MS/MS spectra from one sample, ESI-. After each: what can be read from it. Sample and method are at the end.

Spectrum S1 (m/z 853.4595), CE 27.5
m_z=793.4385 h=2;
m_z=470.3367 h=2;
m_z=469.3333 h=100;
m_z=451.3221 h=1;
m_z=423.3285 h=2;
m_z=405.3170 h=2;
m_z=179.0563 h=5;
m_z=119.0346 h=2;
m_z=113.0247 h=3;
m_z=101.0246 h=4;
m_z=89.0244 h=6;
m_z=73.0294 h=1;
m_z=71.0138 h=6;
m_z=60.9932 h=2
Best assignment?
Likely formula C42H66O14 ([M+CH3COO]-, ion C44H69O16-). Class: Prenol lipids. Estimated probability 0.97.
Peak assignments: m/z 469.3333 C30H45O4- | m/z 179.0563 C6H11O6- | m/z 101.0246 C4H5O3- | m/z 89.0244 C3H5O3- | m/z 71.0138 C3H3O2-

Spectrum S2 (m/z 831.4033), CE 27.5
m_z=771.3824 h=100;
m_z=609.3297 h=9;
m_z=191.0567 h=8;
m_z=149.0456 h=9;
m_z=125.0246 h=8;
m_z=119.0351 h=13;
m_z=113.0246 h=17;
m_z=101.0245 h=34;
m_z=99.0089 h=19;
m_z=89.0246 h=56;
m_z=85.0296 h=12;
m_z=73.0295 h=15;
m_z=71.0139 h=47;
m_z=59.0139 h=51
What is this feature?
Likely formula C38H60O16 ([M+CH3COO]-, ion C40H63O18-). Estimated probability 0.91.
Peak assignments: m/z 771.3824 C38H59O16- (C2H4O2 lost) | m/z 609.3297 C32H49O11- | m/z 191.0567 C7H11O6- | m/z 149.0456 C5H9O5- | m/z 125.0246 C6H5O3- | m/z 119.0351 C4H7O4- | m/z 113.0246 C5H5O3- | m/z 101.0245 C4H5O3- | m/z 99.0089 C4H3O3- | m/z 89.0246 C3H5O3- | m/z 85.0296 C4H5O2- | m/z 73.0295 C3H5O2- | m/z 71.0139 C3H3O2- | m/z 59.0139 C2H3O2-
Candidates for C38H60O16 [M+CH3COO]-, with the chance of each: CC(=O)C1CCC2C3CC=C4CC(OC5OC(COC6OCC(O)(CO)C6O)C(O)C(O)C5OC5OC(CO)C(O)C(O)C5O)CCC4(C)C3CCC12C (in silico) 0.12 | CC(=O)C1CCC2C3CC=C4CC(OC5OC(COC6OC(CO)C(O)C(O)C6O)C(O)C(O)C5OC5OCC(O)(CO)C5O)CCC4(C)C3CCC12C (in silico) 0.03 | something else 0.85

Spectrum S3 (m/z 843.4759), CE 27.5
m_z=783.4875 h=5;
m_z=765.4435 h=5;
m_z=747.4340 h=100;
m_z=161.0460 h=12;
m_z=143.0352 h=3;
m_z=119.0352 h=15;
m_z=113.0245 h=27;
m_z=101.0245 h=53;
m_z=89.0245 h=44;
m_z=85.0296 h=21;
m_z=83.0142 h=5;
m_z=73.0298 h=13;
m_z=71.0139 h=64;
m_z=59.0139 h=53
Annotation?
Ion formula C43H71O16-; adduct and structure open. Estimated probability 0.93.
Peak assignments: m/z 765.4435 C41H65O13- (C2H6O3 lost) | m/z 747.4340 C41H63O12- (C2H8O4 lost) | m/z 161.0460 C6H9O5- | m/z 119.0352 C4H7O4- | m/z 113.0245 C5H5O3- | m/z 101.0245 C4H5O3- | m/z 89.0245 C3H5O3- | m/z 85.0296 C4H5O2- | m/z 83.0142 C4H3O2- | m/z 73.0298 C3H5O2- | m/z 71.0139 C3H3O2- | m/z 59.0139 C2H3O2-

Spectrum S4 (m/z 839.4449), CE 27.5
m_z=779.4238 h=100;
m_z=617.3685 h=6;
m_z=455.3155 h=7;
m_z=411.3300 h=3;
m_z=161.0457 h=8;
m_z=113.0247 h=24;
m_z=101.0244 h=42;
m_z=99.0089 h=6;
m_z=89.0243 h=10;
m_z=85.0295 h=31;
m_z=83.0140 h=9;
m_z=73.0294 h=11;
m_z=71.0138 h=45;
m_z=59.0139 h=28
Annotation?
Ion formula C43H67O16-; adduct and structure open. Estimated probability 1.00.
Peak assignments: m/z 779.4238 C41H63O14- (C2H4O2 lost) | m/z 617.3685 C35H53O9- | m/z 455.3155 C29H43O4- | m/z 161.0457 C6H9O5- | m/z 113.0247 C5H5O3- | m/z 101.0244 C4H5O3- | m/z 99.0089 C4H3O3- | m/z 89.0243 C3H5O3- | m/z 85.0295 C4H5O2- | m/z 83.0140 C4H3O2- | m/z 73.0294 C3H5O2- | m/z 71.0138 C3H3O2- | m/z 59.0139 C2H3O2-

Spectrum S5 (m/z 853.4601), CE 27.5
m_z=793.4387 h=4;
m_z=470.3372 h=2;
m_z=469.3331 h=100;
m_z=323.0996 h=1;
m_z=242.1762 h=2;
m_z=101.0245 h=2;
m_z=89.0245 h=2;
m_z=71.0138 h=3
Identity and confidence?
Likely formula C42H66O14 ([M+CH3COO]-, ion C44H69O16-). Class: Prenol lipids. Estimated probability 0.97.
Peak assignments: m/z 793.4387 C42H65O14- (C2H4O2 lost) | m/z 469.3331 C30H45O4-

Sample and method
Species named by the depositors: Crataegus pinnatifida
Mass spectrometer: Q Exactive
Data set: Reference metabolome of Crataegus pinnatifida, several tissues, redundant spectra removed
